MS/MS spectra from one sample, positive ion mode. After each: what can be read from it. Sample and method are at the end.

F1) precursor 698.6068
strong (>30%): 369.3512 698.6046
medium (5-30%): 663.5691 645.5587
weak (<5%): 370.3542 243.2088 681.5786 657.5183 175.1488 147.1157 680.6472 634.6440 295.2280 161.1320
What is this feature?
Ion C45H80NO4+, likely [M+NH4]+ of C45H76O4; structure open. Observed at 8.8 min.
Fragment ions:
- m/z 698.6046 C45H80NO4+ (precursor)
- m/z 663.5691 C45H75O3+ (H2O + NH3 lost)
- m/z 645.5587 C45H73O2+ (2 H2O + NH3 lost)
- m/z 369.3512 C27H45+

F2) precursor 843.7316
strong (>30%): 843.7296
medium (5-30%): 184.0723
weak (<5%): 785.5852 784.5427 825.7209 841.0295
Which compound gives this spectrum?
Level 3: SM 44:1;O2 | C49H99N2O6P | [M+H]+. Only the total of carbons and double bonds is known. Observed at 8.9 min.
Fragment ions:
- m/z 843.7296 C49H100N2O6P+ (precursor)
- m/z 184.0723 C5H15NO4P+

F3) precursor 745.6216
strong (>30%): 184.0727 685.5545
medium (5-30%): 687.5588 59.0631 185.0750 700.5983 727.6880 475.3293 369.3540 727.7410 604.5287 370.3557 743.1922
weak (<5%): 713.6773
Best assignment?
[M+H]+ of SM 37:1;O2, C42H85N2O6P (rule-based lipid annotation). Observed at 9.0 min.
Fragment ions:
- m/z 700.5983 C41H83NO5P+ (CH3NO lost)
- m/z 685.5545 C40H78O6P+ (C2H8N2 lost)
- m/z 475.3293 C24H48N2O5P+
- m/z 369.3540 C27H45+
- m/z 184.0727 C5H15NO4P+

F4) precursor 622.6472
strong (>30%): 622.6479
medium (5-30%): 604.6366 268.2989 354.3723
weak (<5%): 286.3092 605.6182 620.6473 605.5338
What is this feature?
Ion C41H84NO2+, likely [M+H]+ of C41H83NO2; structure open. Class: Fatty Acyls. Observed at 9.1 min.
Fragment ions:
- m/z 622.6479 C41H84NO2+ (precursor)
- m/z 604.6366 C41H82NO+ (H2O lost)
- m/z 354.3723 C23H48NO+
- m/z 286.3092 C18H40NO+
- m/z 268.2989 C18H38N+
Candidates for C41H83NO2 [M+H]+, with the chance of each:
- CCCCCCCCCCCCCCCCCCCCCCC(=O)NC(C)C(O)CCCCCCCCCCCCCCC (in silico): 0.19
- other: 0.81

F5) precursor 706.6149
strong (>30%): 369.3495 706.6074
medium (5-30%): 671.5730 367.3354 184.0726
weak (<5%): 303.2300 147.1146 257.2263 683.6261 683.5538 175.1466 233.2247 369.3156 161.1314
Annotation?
Lipid CE 20:4;O (C47H76O3, [M+NH4]+); chains and positions are not fixed. Observed at 9.2 min.
Fragment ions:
- m/z 706.6074 C47H80NO3+ (precursor)
- m/z 671.5730 C47H75O2+ (H2O + NH3 lost)
- m/z 369.3495 C27H45+
- m/z 367.3354 C27H43+
- m/z 303.2300 C20H31O2+

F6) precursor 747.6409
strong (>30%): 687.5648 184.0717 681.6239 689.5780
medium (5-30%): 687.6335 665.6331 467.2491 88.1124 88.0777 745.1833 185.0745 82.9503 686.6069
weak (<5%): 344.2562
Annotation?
SM 37:0;O2, C42H87N2O6P, [M+H]+; sphingomyelin by its class-specific fragments. Only the total of carbons and double bonds is known. Observed at 9.2 min.
Fragment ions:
- m/z 687.5648 C40H80O6P+ (C2H8N2 lost)
- m/z 88.1124 C5H14N+

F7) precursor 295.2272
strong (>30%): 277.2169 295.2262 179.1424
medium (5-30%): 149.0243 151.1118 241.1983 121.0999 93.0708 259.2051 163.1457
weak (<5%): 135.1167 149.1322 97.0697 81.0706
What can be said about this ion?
C18H30O3, [M+H]+: FA 18:3;O or an isomer (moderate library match). Only the carbons, unsaturation and extra oxygens of the chain are known. Class: fatty acid. Observed at 9.5 min.
Fragment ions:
- m/z 295.2262 C18H31O3+ (precursor)
- m/z 277.2169 C18H29O2+ (H2O lost)
- m/z 259.2051 C18H27O+ (2 H2O lost)
- m/z 179.1424 C12H19O+
- m/z 151.1118 C10H15O+
- m/z 149.1322 C11H17+
- m/z 135.1167 C10H15+
- m/z 93.0708 C7H9+
- m/z 81.0706 C6H9+

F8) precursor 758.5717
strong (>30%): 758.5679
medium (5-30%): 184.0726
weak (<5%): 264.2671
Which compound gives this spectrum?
Lipid PC 34:2 (C42H80NO8P, [M+H]+); chains and positions are not fixed. Observed at 9.6 min.
Fragment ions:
- m/z 758.5679 C42H81NO8P+ (precursor)
- m/z 264.2671 C18H34N+
- m/z 184.0726 C5H15NO4P+

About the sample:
Species: Ovis aries
Sample: material: plasma; dose: low; treatment: gestational BPA
Data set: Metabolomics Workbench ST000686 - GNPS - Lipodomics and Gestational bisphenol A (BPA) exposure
